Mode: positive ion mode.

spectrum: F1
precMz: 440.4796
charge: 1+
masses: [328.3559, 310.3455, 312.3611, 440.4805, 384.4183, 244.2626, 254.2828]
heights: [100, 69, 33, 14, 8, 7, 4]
assignment: ["C21H46NO+", "C21H44N+", "C21H46N+", "C29H62NO+ precursor", "C25H54NO+", "C15H34NO+", "C17H36N+"]
Assignment: The ion is C29H62NO+. Estimated probability 1.00. Elutes at 69.6 min.

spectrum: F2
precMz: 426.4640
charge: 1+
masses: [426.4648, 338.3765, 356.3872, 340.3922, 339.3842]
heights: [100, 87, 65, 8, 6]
assignment: ["C28H60NO+ precursor", "C23H48N+", "C23H50NO+", "C23H50N+", null]
Assignment: The ion is C28H60NO+. Estimated probability 0.98. Elutes at 69.1 min.

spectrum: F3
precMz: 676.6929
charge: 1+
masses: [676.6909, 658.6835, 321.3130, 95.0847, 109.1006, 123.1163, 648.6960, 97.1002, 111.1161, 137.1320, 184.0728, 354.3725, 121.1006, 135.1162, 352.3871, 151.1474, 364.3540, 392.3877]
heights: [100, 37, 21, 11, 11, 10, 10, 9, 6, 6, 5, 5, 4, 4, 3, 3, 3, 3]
assignment: ["C45H90NO2+ precursor", "C45H88NO+", "C22H41O+", "C7H11+", "C8H13+", "C9H15+", "C44H90NO+", "C7H13+", "C8H15+", "C10H17+", null, "C23H48NO+", "C9H13+", "C10H15+", null, "C11H19+", null, "C26H50NO+"]
Assignment: Best ion formula, uncertain: C45H90NO2+. Estimated probability 0.51. Elutes at 68.6 min.

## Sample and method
Sample origin: Homo sapiens
MS platform: LTQ Orbitrap Velos
This injection: method: lipidomics, positive mode, HSS T3 column, LTQ Orbitrap Velos; time: 12 h; extract: MPLEx chloroform phase (lipids); treatment: mock infection; material: primary human microvascular endothelial cells
Data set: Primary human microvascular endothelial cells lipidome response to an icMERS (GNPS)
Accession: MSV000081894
